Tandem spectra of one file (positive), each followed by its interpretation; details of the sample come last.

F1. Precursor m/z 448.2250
170.0961: 100% C12H12N+, 430.2150: 90%, 84.0812: 41% C5H10N+, 174.0910: 34% C11H12NO+, 169.0883: 28% C12H11N+•, 171.1041: 26% C12H13N+•, 195.1488: 21% C11H19N2O+, 336.1732: 20% C22H24O3+•, 113.0599: 20% C6H9O2+, 234.0580: 19% C12H12NO2S+, 186.0913: 16% C12H12NO+, 168.0804: 15%, 196.1567: 13%, 431.2186: 13%
Identity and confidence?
C23H34N3O4S+; most likely C23H33N3O4S as [M+H]+. No structure assigned. Likely class: Naphthalenes. It comes off at 14.5 min.
Candidates for C23H33N3O4S [M+H]+, with the chance of each: CC(=O)CCCC(=O)NCCCCCNS(=O)(=O)c1cccc2c(N(C)C)cccc12 (in silico), p=0.21 | other, p=0.79

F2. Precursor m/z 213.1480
115.0755: 100% C6H11O2+ (C6H10O lost), 97.0651: 78% C6H9O+, 155.1064: 60% C9H15O2+ (C3H6O lost), 137.0960: 25% C9H13O+ (C3H8O2 lost), 95.0859: 25% C7H11+, 109.1014: 25% C8H13+, 121.1012: 23% C9H13+ (C3H8O3 lost), 135.1167: 14% C10H15+ (C2H6O3 lost), 159.1167: 14% C12H15+ (3 H2O lost), 107.0857: 12% C8H11+, 125.0961: 12% C8H13O+ (C4H8O2 lost), 111.0806: 11% C7H11O+, 119.0856: 10% C9H11+ (C3H10O3 lost), 153.0909: 9% C9H13O2+ (C3H8O lost)
Identity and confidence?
C12H21O3+; most likely C12H20O3 as [M+H]+. No structure assigned. It comes off at 11.1 min.

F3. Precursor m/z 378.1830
86.0969: 100% C5H12N+, 170.0962: 63% C12H12N+, 336.1733: 26%, 174.0910: 23% C11H12NO+, 171.1038: 23% C12H13N+•, 169.0883: 15% C12H11N+•, 234.0579: 13% C12H12NO2S+, 378.1842: 11% C19H28N3O3S+ precursor, 186.0912: 10% C12H12NO+, 168.0807: 8%, 202.0857: 7%, 319.1477: 4% C17H23N2O2S+ (C2H5NO lost), 172.0755: 4%, 172.1086: 4%
Best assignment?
C19H28N3O3S+; most likely C19H27N3O3S as [M+H]+. No structure assigned. Likely class: Naphthalenes. It comes off at 13.6 min.
Candidates for C19H27N3O3S [M+H]+, with the chance of each: CC(=O)NCCCCCNS(=O)(=O)c1cccc2c(N(C)C)cccc12 (in silico), p=0.21 | other, p=0.79

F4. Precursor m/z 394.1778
170.0963: 100% C12H12N+, 171.1041: 70% C12H13N+•, 186.0913: 67% C12H12NO+, 174.0912: 46% C11H12NO+, 234.0580: 43% C12H12NO2S+, 362.1528: 29%, 187.0947: 19%, 172.1076: 19%, 169.0885: 12% C12H11N+•, 202.0860: 10% C12H12NO2+, 168.0801: 8% C4H14N3O2S+, 146.0967: 7% C10H12N+, 84.0812: 7% C5H10N+, 235.0636: 6%
Best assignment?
C19H28N3O4S+; most likely C19H27N3O4S as [M+H]+. No structure assigned. Likely class: Naphthalenes. It comes off at 16.9 min.
Candidates for C19H27N3O4S [M+H]+, with the chance of each: COC(=O)NCCCCCNS(=O)(=O)c1cccc2c(N(C)C)cccc12 (in silico), p=0.13 | other, p=0.87

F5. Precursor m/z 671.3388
336.1735: 100%, 170.0961: 37% C12H12N+, 319.1469: 14% C15H21N5OS+•, 234.0580: 14% C12H12NO2S+, 174.0912: 13% C11H12NO+, 86.0968: 10% C5H12N+, 337.1770: 9%, 84.0812: 8% C5H10N+, 171.1032: 4%, 202.0856: 3%, 172.1118: 3%, 146.0961: 3%, 186.0907: 2%, 334.1591: 1%
Which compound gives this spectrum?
The ion is C34H51N6O4S2+. Likely class: Naphthalenes. It comes off at 8.9 min.

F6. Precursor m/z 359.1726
89.0601: 100% C4H9O2+, 85.1017: 44% C6H13+, 133.0859: 31% C6H13O3+, 195.1225: 12% C8H19O5+, 279.2161: 7%, 120.0559: 7%, 129.1276: 5% C8H17O+, 177.1122: 5% C8H17O4+, 107.0706: 5% C4H11O3+, 57.0706: 5% C4H9+, 69.0706: 4% C5H9+, 173.1530: 4%, 73.0654: 4%, 151.0962: 3%
What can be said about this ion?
C14H31O8S+; most likely C14H30O8S as [M+H]+. No structure assigned. Likely class: Organic sulfuric acids and derivatives. It comes off at 11.5 min.
Candidates for C14H30O8S [M+H]+, with the chance of each: CCCCCCOCCOCCOCCOCCOS(=O)(=O)O, p=0.53 | other, p=0.47

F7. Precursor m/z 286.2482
170.1537: 100% C10H20NO+, 215.2115: 68% C12H27N2O+ (C3H5NO lost), 129.1022: 23% C6H13N2O+, 174.1601: 8% C8H20N3O+, 171.1573: 6%, 216.2151: 5%, 85.1015: 4% C6H13+, 286.2484: 4% C15H32N3O2+ precursor, 86.0969: 4%, 241.1906: 2%, 103.1231: 2%, 123.0806: 2%, 169.0861: 1%, 113.0599: 1%
What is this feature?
The ion is C15H32N3O2+. It comes off at 10.2 min.

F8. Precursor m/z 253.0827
120.0557: 100% C6H6N3+, 106.0290: 52% C6H4NO+, 253.0827: 22% C12H9N6O+ precursor, 135.0428: 22% C6H5N3O+•, 197.0825: 20% C11H9N4+ (CN2O lost), 89.0601: 16%, 78.0342: 11% C5H4N+, 142.0651: 11%, 134.0349: 9% C6H4N3O+, 115.0544: 8%, 170.0598: 8%, 59.0498: 7%, 124.0393: 7%, 169.0759: 7%
What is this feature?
C12H9N6O+; most likely C12H8N6O as [M+H]+. No structure assigned. Likely class: Benzotriazoles. It comes off at 7.6 min.
Candidates for C12H8N6O [M+H]+, with the chance of each: 1-(benzotriazol-1-yloxy)benzotriazole, c1ccc2c(c1)nnn2On1nnc2ccccc21, p=0.24 | 5-(2H-benzotriazol-5-yloxy)-2H-benzotriazole, c1cc2n[nH]nc2cc1Oc1ccc2n[nH]nc2c1, p=0.05 | other, p=0.71

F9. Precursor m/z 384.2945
89.0601: 100% C4H9O2+, 85.1016: 42% C6H13+, 133.0858: 31% C6H13O3+, 136.0504: 13%, 129.1022: 8%, 123.0804: 7% C8H11O+, 177.1121: 6% C8H17O4+, 129.1273: 5% C8H17O+, 69.0705: 5% C5H9+, 268.2264: 5%, 57.0705: 4% C4H9+, 173.1530: 4%, 73.0655: 4%, 117.0913: 3%
Best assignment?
C18H42NO7+; most likely C18H38O7 as [M+NH4]+. No structure assigned. Likely class: Organooxygen compounds. It comes off at 15.3 min.
Candidates for C18H38O7 [M+NH4]+, with the chance of each: CCCCCCOCCOCCOCCOCCOCCOCCO, p=0.16 | CCC(C)CCOCCOCCOCCOCCOCCOCCO, p=0.10 | CC(C)CCCOCCOCCOCCOCCOCCOCCO (in silico), p=0.04 | other, p=0.70

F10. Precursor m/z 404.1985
86.0969: 100% C5H12N+, 170.0962: 57% C12H12N+, 174.0912: 21% C11H12NO+, 171.1039: 15% C12H13N+•, 89.0601: 10%, 404.1994: 10% C21H30N3O3S+ precursor, 234.0577: 10%, 186.0912: 9% C12H12NO+, 169.0884: 8%, 133.0860: 5%, 168.0804: 5%, 202.0857: 4%, 146.0965: 3%, 195.1221: 3%
What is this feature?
C21H30N3O3S+; most likely C21H29N3O3S as [M+H]+. No structure assigned. It comes off at 16.5 min.
Candidates for C21H29N3O3S [M+H]+, with the chance of each: CN(C)c1cccc2c(S(=O)(=O)NCCCCCNC(=O)C3CC3)cccc12 (in silico), p=0.15 | other, p=0.85

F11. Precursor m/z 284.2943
284.2943: 100% C18H38NO+ precursor, 57.0706: 75% C4H9+, 71.0861: 47% C5H11+, 85.1016: 30% C6H13+, 89.0601: 24%, 69.0704: 20% C5H9+, 172.0754: 15%, 103.0756: 15%, 83.0859: 14% C6H11+, 55.0549: 12% C4H7+, 97.1015: 9% C7H13+, 95.0859: 9% C7H11+, 81.0704: 7% C6H9+, 157.0885: 7%
Annotation?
The ion is C18H38NO+. It comes off at 0.7 min.

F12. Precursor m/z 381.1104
84.0812: 100% C5H10N+, 144.1017: 68% C7H14NO2+, 220.9901: 64%, 88.0397: 63% C3H6NO2+, 86.0968: 51% C5H12N+, 345.0901: 46% C17H17N2O4S+ (2 H2O lost), 142.0862: 30% C7H12NO2+, 317.1490: 27%, 289.1550: 20% C16H21N2O3+ (CO3S lost), 363.1005: 19% C17H19N2O5S+ (H2O lost), 270.0573: 18%, 257.1720: 18%, 204.9952: 16%, 136.0506: 15%
Annotation?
C17H21N2O6S+; most likely C17H20N2O6S as [M+H]+. No structure assigned. It comes off at 11.1 min.

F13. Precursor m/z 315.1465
89.0601: 100% C4H9O2+, 85.1016: 52% C6H13+, 151.0963: 33% C6H15O4+, 133.0858: 24% C6H13O3+, 69.0705: 6% C5H9+, 57.0706: 6% C4H9+, 235.1903: 5% C12H27O4+ (SO3 lost), 107.0706: 4% C4H11O3+, 129.1275: 4% C8H17O+, 136.0507: 4%, 173.1533: 3%, 124.9901: 3%, 123.0807: 2%, 90.0635: 2%
What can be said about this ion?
C12H27O7S+; most likely C12H26O7S as [M+H]+. No structure assigned. Likely class: Organic sulfuric acids and derivatives. It comes off at 11.1 min.
Candidates for C12H26O7S [M+H]+, with the chance of each: 2-[2-(2-hexoxyethoxy)ethoxy]ethyl hydrogen sulfate, CCCCCCOCCOCCOCCOS(=O)(=O)O, p=0.54 | other, p=0.46

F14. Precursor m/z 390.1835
86.0969: 100% C5H12N+, 170.0962: 42% C12H12N+, 169.0884: 30% C12H11N+•, 390.1842: 23% C20H28N3O3S+ precursor, 171.1040: 22% C12H13N+•, 174.0911: 14% C11H12NO+, 186.0911: 12% C12H12NO+, 172.0755: 9% C11H10NO+, 234.0578: 9%, 201.0782: 9%, 168.0805: 7%, 144.0808: 4% C10H10N+, 202.0864: 4%, 84.0813: 3%
Best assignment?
C20H28N3O3S+; most likely C20H27N3O3S as [M+H]+. No structure assigned. Likely class: Naphthalenes. It comes off at 14.4 min.
Candidates for C20H27N3O3S [M+H]+, with the chance of each: C=CC(=O)NCCCCCNS(=O)(=O)c1cccc2c(N(C)C)cccc12 (in silico), p=0.21 | other, p=0.79

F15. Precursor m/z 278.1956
88.0397: 100% C3H6NO2+, 89.0601: 16% C4H9O2+, 85.1017: 11% C6H13+, 151.0964: 4%, 133.0857: 3%, 57.0705: 2%, 149.0232: 2%, 69.0705: 1%
What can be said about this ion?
The ion is C13H28NO5+. Likely class: Carboxylic acids and derivatives. It comes off at 15.4 min.

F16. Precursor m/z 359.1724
89.0601: 100% C4H9O2+, 85.1017: 43% C6H13+, 133.0859: 29% C6H13O3+, 195.1226: 11% C8H19O5+, 69.0705: 6% C5H9+, 177.1122: 5% C8H17O4+, 129.1275: 5% C8H17O+, 107.0705: 5% C4H11O3+, 279.2162: 4%, 57.0706: 4% C4H9+, 151.0968: 4%, 73.0652: 4%, 173.1528: 4%, 124.9905: 2%
What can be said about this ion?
C14H31O8S+; most likely C14H30O8S as [M+H]+. No structure assigned. Likely class: Organic sulfuric acids and derivatives. It comes off at 12.0 min.
Candidates for C14H30O8S [M+H]+, with the chance of each: CCCCCCOCCOCCOCCOCCOS(=O)(=O)O, p=0.53 | other, p=0.47

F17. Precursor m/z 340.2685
89.0601: 100% C4H9O2+, 85.1016: 44% C6H13+, 133.0858: 34% C6H13O3+, 123.0804: 9% C8H11O+, 69.0704: 7% C5H9+, 129.1272: 6% C8H17O+, 177.1122: 6% C8H17O4+, 73.0653: 5% C4H9O+, 173.1537: 4% C10H21O2+, 239.1481: 4%, 57.0705: 4%, 296.2929: 3%, 113.0597: 3%, 97.0649: 3%
Annotation?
C16H38NO6+; most likely C16H34O6 as [M+NH4]+. No structure assigned. Likely class: Organooxygen compounds. It comes off at 15.2 min.
Candidates for C16H34O6 [M+NH4]+, with the chance of each: 2-[2-[2-[2-(2-hexoxyethoxy)ethoxy]ethoxy]ethoxy]ethanol, CCCCCCOCCOCCOCCOCCOCCO, p=0.30 | CC(C)CCCOCCOCCOCCOCCOCCO, p=0.12 | CCC(C)CCOCCOCCOCCOCCOCCO, p=0.11 | other, p=0.47

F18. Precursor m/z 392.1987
86.0969: 100% C5H12N+, 170.0963: 66% C12H12N+, 336.1736: 57% C17H26N3O2S+ (C3H4O lost), 174.0912: 24% C11H12NO+, 171.1039: 19% C12H13N+•, 169.0885: 15% C12H11N+•, 234.0580: 13% C12H12NO2S+, 392.2006: 13% C20H30N3O3S+ precursor, 186.0913: 11% C12H12NO+, 168.0805: 7%, 337.1767: 7%, 319.1472: 6% C17H23N2O2S+ (C3H7NO lost), 84.0812: 6% C5H10N+, 202.0858: 6% C12H12NO2+
What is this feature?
C20H30N3O3S+; most likely C20H29N3O3S as [M+H]+. No structure assigned. Likely class: Naphthalenes. It comes off at 14.4 min.
Candidates for C20H29N3O3S [M+H]+, with the chance of each: CCC(=O)NCCCCCNS(=O)(=O)c1cccc2c(N(C)C)cccc12 (in silico), p=0.21 | other, p=0.79

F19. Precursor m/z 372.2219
89.0601: 100% C4H9O2+, 73.0290: 59% C3H5O2+, 133.0859: 50% C6H13O3+, 177.1120: 10% C8H17O4+, 130.1589: 5%, 327.2018: 3%, 78.0343: 2%, 117.0549: 2%, 87.0445: 2%, 90.0636: 2%, 134.0895: 2%, 73.0653: 1%
Identity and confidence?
C15H34NO9+; most likely C15H30O9 as [M+NH4]+. No structure assigned. Likely class: Carboxylic acids and derivatives. It comes off at 7.0 min.
Candidates for C15H30O9 [M+NH4]+, with the chance of each: O=COCCOCCOCCOCCOCCOCCOCCO (in silico), p=0.22 | O=C(O)CCOCCOCCOCCOCCOCCOCCO, p=0.05 | other, p=0.73

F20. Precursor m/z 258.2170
129.1022: 100% C6H13N2O+, 142.1226: 66% C8H16NO+, 187.1803: 43% C10H23N2O+ (C3H5NO lost), 130.1226: 10% C7H16NO+, 258.2170: 8% C13H28N3O2+ precursor, 112.1122: 7% C7H14N+, 174.1599: 4% C8H20N3O+ (C5H8O lost), 213.1593: 4% C11H21N2O2+ (C2H7N lost), 86.0969: 4%, 130.1065: 3%, 143.1259: 2%, 156.1492: 2% C8H18N3+, 188.1839: 2%, 139.0746: 2%
What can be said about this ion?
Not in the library, but it fragments like a known compound (CC=C(C)C(=O)NCCCNCCCCNC=O) offset by +2.0157 = +H2. Likely C13H27N3O2, observed as [M+H]+. Most simply two more hydrogens (a reduced form), position undetermined. It comes off at 7.7 min.

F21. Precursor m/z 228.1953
95.0858: 100% C7H11+, 175.1479: 96% C13H19+ (2 H2O + NH3 lost), 109.1013: 74% C8H13+, 83.0860: 53% C6H11+, 88.0219: 46%, 81.0703: 41% C6H9+, 193.1585: 35% C13H21O+ (H2O + NH3 lost), 97.1015: 34% C7H13+, 69.0704: 26% C5H9+, 133.1011: 26% C10H13+ (C3H13NO2 lost), 119.0855: 21% C9H11+, 67.0548: 18% C5H7+, 151.1479: 16% C11H19+ (C2H7NO2 lost), 123.1169: 15% C9H15+
Which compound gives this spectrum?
The ion is C13H26NO2+. Likely class: Fatty Acyls. It comes off at 15.5 min.

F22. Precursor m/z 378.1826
86.0969: 100% C5H12N+, 170.0962: 61% C12H12N+, 186.0912: 30% C12H12NO+, 336.1736: 28%, 174.0912: 22% C11H12NO+, 171.1038: 17% C12H13N+•, 234.0580: 14% C12H12NO2S+, 202.0862: 9% C12H12NO2+, 378.1855: 9% C19H28N3O3S+ precursor, 112.0758: 7% C6H10NO+, 84.0812: 6% C5H10N+, 248.0375: 5% C12H10NO3S+, 319.1470: 4%, 169.0882: 4%
Which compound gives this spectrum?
C19H28N3O3S+; most likely C19H27N3O3S as [M+H]+. No structure assigned. Likely class: Naphthalenes. It comes off at 12.3 min.
Candidates for C19H27N3O3S [M+H]+, with the chance of each: CC(=O)NCCCCCNS(=O)(=O)c1cccc2c(N(C)C)cccc12 (in silico), p=0.21 | other, p=0.79

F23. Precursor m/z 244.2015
129.1022: 100% C6H13N2O+, 128.1070: 58% C7H14NO+, 173.1646: 40% C9H21N2O+ (C3H5NO lost), 244.2016: 8% C12H26N3O2+ precursor, 116.1072: 7% C6H14NO+, 130.1591: 7%, 199.1439: 5% C10H19N2O2+ (C2H7N lost), 98.0968: 4% C6H12N+, 130.1054: 3%, 174.1600: 2% C8H20N3O+ (C4H6O lost), 169.0855: 2%, 86.0967: 2%, 109.0649: 2%, 115.0755: 2%
Which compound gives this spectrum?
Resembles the [M+H]+ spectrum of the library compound (CC=C(C)C(=O)NCCCNCCCCNC=O, m/z 256.2020); the precursor differs by -C. Likely C12H25N3O2, observed as [M+H]+. It comes off at 7.2 min.

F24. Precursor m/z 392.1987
86.0969: 100% C5H12N+, 170.0962: 64% C12H12N+, 336.1736: 63%, 186.0913: 30% C12H12NO+, 174.0912: 25% C11H12NO+, 171.1040: 20% C12H13N+•, 169.0884: 19% C12H11N+•, 234.0580: 16% C12H12NO2S+, 84.0812: 15% C5H10N+, 392.2042: 12% C20H30N3O3S+ precursor, 168.0806: 11%, 248.0369: 9%, 337.1761: 8%, 172.0752: 7% C11H10NO+
What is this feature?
C20H30N3O3S+; most likely C20H29N3O3S as [M+H]+. No structure assigned. Likely class: Naphthalenes. It comes off at 14.0 min.
Candidates for C20H29N3O3S [M+H]+, with the chance of each: CCC(=O)NCCCCCNS(=O)(=O)c1cccc2c(N(C)C)cccc12 (in silico), p=0.21 | other, p=0.79

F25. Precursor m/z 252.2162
89.0602: 100% C4H9O2+, 237.0647: 39%, 236.0609: 28%, 133.0861: 18% C6H13O3+, 101.0966: 12% C6H13O+, 120.0556: 11%, 57.0706: 9% C4H9+, 238.0583: 8%, 145.1222: 6%, 106.0290: 6%, 171.1042: 5%, 69.0705: 4%, 90.0634: 4%, 55.0550: 4%
What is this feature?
C12H30NO4+; most likely C12H26O4 as [M+NH4]+. No structure assigned. Likely class: Organooxygen compounds. It comes off at 9.3 min.
Candidates for C12H26O4 [M+NH4]+, with the chance of each: 1-[2-[2-(2-ethoxyethoxy)ethoxy]ethoxy]butane, CCCCOCCOCCOCCOCC (in silico), p=0.09 | 2-[2-(2-hexoxyethoxy)ethoxy]ethanol, CCCCCCOCCOCCOCCO, p=0.03 | other, p=0.88

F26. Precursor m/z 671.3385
336.1734: 100%, 170.0961: 37% C12H12N+, 319.1466: 15% C15H21N5OS+•, 174.0912: 14% C11H12NO+, 234.0583: 12% C12H12NO2S+, 86.0968: 11% C5H12N+, 84.0812: 9% C5H10N+, 337.1767: 9%, 172.1117: 4%, 171.1022: 3%, 202.0863: 3%, 186.0911: 2%, 146.0961: 1%
Best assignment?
The ion is C34H51N6O4S2+. Likely class: Naphthalenes. It comes off at 8.2 min.

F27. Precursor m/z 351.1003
220.9901: 100%, 86.0969: 96% C5H12N+, 84.0813: 79% C5H10N+, 114.0915: 70% C6H12NO+, 112.0758: 58% C6H10NO+, 315.0792: 36%, 69.0705: 36% C5H9+, 287.1384: 34%, 250.0164: 32%, 204.9954: 29%, 259.1438: 25% C15H19N2O2+ (CO3S lost), 204.0112: 23% C10H6NO2S+, 191.0574: 21% C10H9NO3+•, 242.1165: 19%
What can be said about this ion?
C16H19N2O5S+; most likely C16H18N2O5S as [M+H]+. No structure assigned. Likely class: Naphthalenes. It comes off at 12.2 min.

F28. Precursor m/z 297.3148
69.0705: 100% C5H9+, 57.0706: 49% C4H9+, 83.0860: 49% C6H11+, 97.1015: 45% C7H13+, 71.0861: 40% C5H11+, 85.1016: 34% C6H13+, 111.1170: 33% C8H15+, 55.0549: 10% C4H7+, 125.1325: 9% C9H17+, 95.0858: 6% C7H11+, 81.0704: 5% C6H9+, 109.1013: 3%, 70.0738: 3%, 67.0549: 2%
What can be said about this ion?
The ion is C20H41O+. It comes off at 0.7 min.
Candidates for C20H40O [M+H]+, with the chance of each: phytol, CC(=CCO)CCCC(C)CCCC(C)CCCC(C)C, p=0.30 | other, p=0.70

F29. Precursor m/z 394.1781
170.0962: 100% C12H12N+, 234.0580: 45% C12H12NO2S+, 174.0911: 41% C11H12NO+, 362.1526: 31%, 186.0911: 15% C12H12NO+, 171.1035: 12%, 323.1057: 10% C15H19N2O4S+ (C4H9N lost), 84.0812: 9% C5H10N+, 202.0860: 9% C12H12NO2+, 86.0969: 6% C5H12N+, 220.9903: 6%, 324.1086: 5%, 146.0965: 5% C10H12N+, 187.0945: 4%
What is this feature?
C19H28N3O4S+; most likely C19H27N3O4S as [M+H]+. No structure assigned. Likely class: Naphthalenes. It comes off at 16.3 min.
Candidates for C19H27N3O4S [M+H]+, with the chance of each: COC(=O)NCCCCCNS(=O)(=O)c1cccc2c(N(C)C)cccc12 (in silico), p=0.13 | other, p=0.87

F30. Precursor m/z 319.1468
319.1469: 100% C17H23N2O2S+ precursor, 157.0884: 49% C11H11N+•, 172.0754: 45% C11H10NO+, 304.1234: 26%, 170.0961: 23% C12H12N+, 171.1039: 16% C12H13N+•, 236.0607: 13%, 249.0690: 10% C12H13N2O2S+ (C5H10 lost), 174.0913: 9% C11H12NO+, 234.0583: 5% C12H12NO2S+ (C5H11N lost), 221.0498: 4%, 156.0800: 4%, 158.0919: 3%, 186.0911: 3% C12H12NO+
Identity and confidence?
C17H23N2O2S+; most likely C17H22N2O2S as [M+H]+. No structure assigned. Likely class: Naphthalenes. It comes off at 8.1 min.

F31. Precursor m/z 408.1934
170.0963: 100% C12H12N+, 86.0969: 89% C5H12N+, 174.0911: 35% C11H12NO+, 113.1075: 30% C6H13N2+, 252.0685: 26% C12H14NO3S+, 171.1040: 22% C12H13N+•, 336.1735: 22%, 234.0581: 18% C12H12NO2S+, 186.0912: 15% C12H12NO+, 408.1943: 12% C20H30N3O4S+ precursor, 169.0882: 9%, 202.0862: 8% C12H12NO2+, 84.0813: 7% C5H10N+, 390.1848: 6% C20H28N3O3S+ (H2O lost)
What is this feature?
C20H30N3O4S+; most likely C20H29N3O4S as [M+H]+. No structure assigned. Likely class: Naphthalenes. It comes off at 12.4 min.
Candidates for C20H29N3O4S [M+H]+, with the chance of each: CC(O)C(=O)NCCCCCNS(=O)(=O)c1cccc2c(N(C)C)cccc12 (in silico), p=0.21 | other, p=0.79

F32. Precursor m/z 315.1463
89.0601: 100% C4H9O2+, 85.1016: 53% C6H13+, 151.0963: 29% C6H15O4+, 133.0859: 20% C6H13O3+, 136.0506: 12%, 69.0704: 6% C5H9+, 235.1894: 5%, 129.1276: 5% C8H17O+, 57.0706: 5% C4H9+, 107.0704: 4%, 123.0803: 3%, 83.0859: 2%, 86.1049: 1%, 179.1061: 1%
What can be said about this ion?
C12H27O7S+; most likely C12H26O7S as [M+H]+. No structure assigned. Likely class: Organic sulfuric acids and derivatives. It comes off at 11.7 min.
Candidates for C12H26O7S [M+H]+, with the chance of each: 2-[2-(2-hexoxyethoxy)ethoxy]ethyl hydrogen sulfate, CCCCCCOCCOCCOCCOS(=O)(=O)O, p=0.53 | other, p=0.47

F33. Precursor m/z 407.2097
170.0962: 100% C12H12N+, 336.1734: 76%, 362.1528: 64% C18H24N3O3S+ (C2H7N lost), 174.0912: 37% C11H12NO+, 234.0580: 37% C12H12NO2S+, 86.0969: 16% C5H12N+, 319.1473: 14% C17H23N2O2S+ (C3H8N2O lost), 169.0883: 12% C12H11N+•, 171.1032: 9%, 84.0812: 8% C5H10N+, 202.0862: 7% C12H12NO2+, 337.1776: 6%, 186.0913: 6% C12H12NO+, 363.1560: 5%
What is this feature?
C20H31N4O3S+; most likely C20H30N4O3S as [M+H]+. No structure assigned. Likely class: Naphthalenes. It comes off at 13.8 min.
Candidates for C20H30N4O3S [M+H]+, with the chance of each: CCNC(=O)NCCCCCNS(=O)(=O)c1cccc2c(N(C)C)cccc12 (in silico), p=0.21 | other, p=0.79

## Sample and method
Source given for the study: environmental samples
Method: carboxylic derivatization
Data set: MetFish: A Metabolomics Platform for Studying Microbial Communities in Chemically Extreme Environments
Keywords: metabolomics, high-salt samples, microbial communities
